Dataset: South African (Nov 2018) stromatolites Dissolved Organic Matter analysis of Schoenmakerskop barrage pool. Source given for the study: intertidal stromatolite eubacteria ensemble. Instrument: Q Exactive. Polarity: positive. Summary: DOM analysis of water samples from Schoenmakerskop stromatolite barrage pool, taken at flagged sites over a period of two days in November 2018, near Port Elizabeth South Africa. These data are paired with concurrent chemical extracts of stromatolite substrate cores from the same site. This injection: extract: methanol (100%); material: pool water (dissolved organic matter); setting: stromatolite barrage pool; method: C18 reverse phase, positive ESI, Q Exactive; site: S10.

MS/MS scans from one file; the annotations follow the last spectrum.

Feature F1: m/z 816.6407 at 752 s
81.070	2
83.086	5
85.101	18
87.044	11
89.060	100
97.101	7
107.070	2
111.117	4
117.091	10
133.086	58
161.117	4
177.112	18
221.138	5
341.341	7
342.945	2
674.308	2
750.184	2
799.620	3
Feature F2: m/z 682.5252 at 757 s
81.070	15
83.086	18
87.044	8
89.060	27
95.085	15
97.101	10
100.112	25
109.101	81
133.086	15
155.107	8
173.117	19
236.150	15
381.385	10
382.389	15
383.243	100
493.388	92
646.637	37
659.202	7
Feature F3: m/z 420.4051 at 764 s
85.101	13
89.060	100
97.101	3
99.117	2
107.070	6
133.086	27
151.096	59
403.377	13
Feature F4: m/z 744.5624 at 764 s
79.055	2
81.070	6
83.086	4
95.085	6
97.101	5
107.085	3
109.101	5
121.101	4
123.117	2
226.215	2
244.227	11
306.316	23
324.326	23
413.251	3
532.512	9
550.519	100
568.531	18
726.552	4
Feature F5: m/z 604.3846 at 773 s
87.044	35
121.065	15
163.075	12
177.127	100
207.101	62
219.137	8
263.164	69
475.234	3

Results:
F1 (816.6407): Likely formula C42H86O13 ([M+NH4]+, ion C42H90NO13+).
Peak assignments: m/z 341.341 C22H45O2+ | m/z 221.138 C10H21O5+ | m/z 177.112 C8H17O4+ | m/z 161.117 C8H17O3+ | m/z 133.086 C6H13O3+ | m/z 117.091 C6H13O2+ | m/z 97.101 C7H13+ | m/z 89.060 C4H9O2+ | m/z 87.044 C4H7O2+ | m/z 85.101 C6H13+ | m/z 83.086 C6H11+
Structure candidates for C42H86O13 [M+NH4]+, most likely first: CCCCCCCCCCCCCCCCCCOCCOCCOCCOCCOCCOCCOCCOCCOCCOCCOCCOCCO, p=30% | other, p=70%
F2 (682.5252): Ion formula C39H72NO8+; adduct and structure open. Confidence 0.99.
Peak assignments: m/z 493.388 C30H53O5+ | m/z 383.243 C21H35O6+ | m/z 236.150 C10H22NO5+ | m/z 173.117 C9H17O3+ | m/z 155.107 C9H15O2+ | m/z 109.101 C8H13+ | m/z 97.101 C7H13+ | m/z 95.085 C7H11+ | m/z 87.044 C4H7O2+ | m/z 83.086 C6H11+ | m/z 81.070 C6H9+
F3 (420.4051): Likely formula C24H50O4 ([M+NH4]+, ion C24H54NO4+). Confidence 0.97.
Peak assignments: m/z 403.377 C24H51O4+ (loss of NH3) | m/z 151.096 C6H15O4+ | m/z 107.070 C4H11O3+ | m/z 85.101 C6H13+
Structure candidates for C24H50O4 [M+NH4]+, most likely first: 2-[2-(2-octadecoxyethoxy)ethoxy]ethanol, CCCCCCCCCCCCCCCCCCOCCOCCOCCO, p=46% | CC(C)CCCCCCCCCCCCCCCOCCOCCOCCO (in silico), p=6% | other, p=48%
F4 (744.5624): Likely formula C41H77NO10 ([M+H]+, ion C41H78NO10+). Confidence 0.94.
Peak assignments: m/z 726.552 C41H76NO9+ (loss of H2O) | m/z 568.531 C35H70NO4+ | m/z 550.519 C35H68NO3+ | m/z 324.326 C21H42NO+ | m/z 306.316 C21H40N+ | m/z 244.227 C14H30NO2+ | m/z 109.101 C8H13+ | m/z 97.101 C7H13+ | m/z 95.085 C7H11+ | m/z 83.086 C6H11+ | m/z 81.070 C6H9+
Structure candidates for C41H77NO10 [M+H]+, most likely first: CCCCCCCCCCCCC(O)C(=O)NC(COC1OC(C(=O)O)C(O)C(O)C1O)C(O)CCCCCCCCCC1CC1CCCCCC, p=50% | other, p=50%
F5 (604.3846): Ion formula C34H54NO8+; adduct and structure open.
Peak assignments: m/z 263.164 C16H23O3+ | m/z 219.137 C14H19O2+ | m/z 207.101 C12H15O3+ | m/z 177.127 C12H17O+ | m/z 163.075 C10H11O2+ | m/z 121.065 C8H9O+ | m/z 87.044 C4H7O2+
